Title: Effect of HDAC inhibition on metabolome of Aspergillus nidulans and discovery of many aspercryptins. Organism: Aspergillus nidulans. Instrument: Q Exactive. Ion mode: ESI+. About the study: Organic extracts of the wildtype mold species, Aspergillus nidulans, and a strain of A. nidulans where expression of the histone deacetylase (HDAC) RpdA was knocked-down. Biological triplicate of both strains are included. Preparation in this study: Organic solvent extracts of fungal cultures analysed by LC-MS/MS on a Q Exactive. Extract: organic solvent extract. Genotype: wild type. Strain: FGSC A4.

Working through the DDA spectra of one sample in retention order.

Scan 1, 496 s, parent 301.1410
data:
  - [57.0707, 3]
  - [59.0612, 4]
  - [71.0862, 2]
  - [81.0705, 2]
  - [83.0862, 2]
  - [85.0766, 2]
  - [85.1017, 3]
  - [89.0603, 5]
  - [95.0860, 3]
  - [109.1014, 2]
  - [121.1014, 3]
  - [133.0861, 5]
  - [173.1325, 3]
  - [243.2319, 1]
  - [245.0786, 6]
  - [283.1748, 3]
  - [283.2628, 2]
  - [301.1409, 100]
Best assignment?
Ion C16H22NaO4+, likely [M+Na]+ of C16H22O4; structure open.
Peak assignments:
57.0707 C4H9+
71.0862 C5H11+
81.0705 C6H9+
83.0862 C6H11+
85.1017 C6H13+
95.0860 C7H11+
109.1014 C8H13+
121.1014 C9H13+
173.1325 C13H17+
245.0786 C12H14NaO4+ loss of C4H8
301.1409 C16H22NaO4+ precursor

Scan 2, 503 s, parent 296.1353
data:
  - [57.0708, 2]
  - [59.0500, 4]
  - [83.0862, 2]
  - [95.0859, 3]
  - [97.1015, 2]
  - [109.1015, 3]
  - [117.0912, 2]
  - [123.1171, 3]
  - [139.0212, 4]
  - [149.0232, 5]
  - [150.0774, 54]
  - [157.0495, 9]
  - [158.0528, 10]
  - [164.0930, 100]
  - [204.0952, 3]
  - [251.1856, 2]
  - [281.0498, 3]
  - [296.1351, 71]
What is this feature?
Ion C12H18N5O4+, likely [M+H]+ of C12H17N5O4; structure open. Class: Purine nucleosides.
Ranked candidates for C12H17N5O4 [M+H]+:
N6,N6-Dimethyladenosine, CN(C)c1ncnc2c1ncn2C1OC(CO)C(O)C1O, p=0.30
n6-ethyladenosine, CCNc1ncnc2c1ncn2C1OC(CO)C(O)C1O, p=0.03
none of these, p=0.67
Peak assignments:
149.0232 C8H5O3+
150.0774 C6H8N5+
157.0495 C7H9O4+
164.0930 C7H10N5+
296.1351 C12H18N5O4+ precursor

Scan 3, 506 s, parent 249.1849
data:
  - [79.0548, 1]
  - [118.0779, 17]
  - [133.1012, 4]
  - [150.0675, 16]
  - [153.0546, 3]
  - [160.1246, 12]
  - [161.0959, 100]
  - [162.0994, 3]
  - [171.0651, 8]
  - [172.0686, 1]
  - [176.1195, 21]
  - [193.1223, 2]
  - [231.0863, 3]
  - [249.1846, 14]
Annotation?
Ion formula C16H25O2+; adduct and structure open.
Peak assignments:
118.0779 C9H10+•
133.1012 C10H13+
150.0675 C9H10O2+•
160.1246 C12H16+•
161.0959 C11H13O+ loss of C5H12O
176.1195 C12H16O+•
249.1846 C16H25O2+ precursor

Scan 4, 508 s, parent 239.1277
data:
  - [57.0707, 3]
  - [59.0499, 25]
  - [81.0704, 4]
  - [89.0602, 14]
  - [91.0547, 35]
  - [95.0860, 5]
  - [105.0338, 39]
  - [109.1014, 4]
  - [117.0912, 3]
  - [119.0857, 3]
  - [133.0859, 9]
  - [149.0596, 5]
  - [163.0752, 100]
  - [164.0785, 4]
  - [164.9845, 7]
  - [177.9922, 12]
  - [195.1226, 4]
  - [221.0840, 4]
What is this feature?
Ion C13H19O4+, likely [M+H]+ of C13H18O4; structure open.
Peak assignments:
59.0499 C3H7O+
89.0602 C4H9O2+
91.0547 C7H7+
95.0860 C7H11+
105.0338 C7H5O+
109.1014 C8H13+
133.0859 C6H13O3+
149.0596 C9H9O2+ loss of C4H10O2
163.0752 C10H11O2+ loss of C3H8O2

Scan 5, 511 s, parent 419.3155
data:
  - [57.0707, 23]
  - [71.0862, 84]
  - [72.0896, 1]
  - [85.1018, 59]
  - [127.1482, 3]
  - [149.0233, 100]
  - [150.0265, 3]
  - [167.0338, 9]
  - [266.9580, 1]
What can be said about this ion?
Ion formula C26H43O4+; adduct and structure open. Class: Benzene and substituted derivatives.
Peak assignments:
57.0707 C4H9+
71.0862 C5H11+
85.1018 C6H13+
149.0233 C8H5O3+
167.0338 C8H7O4+
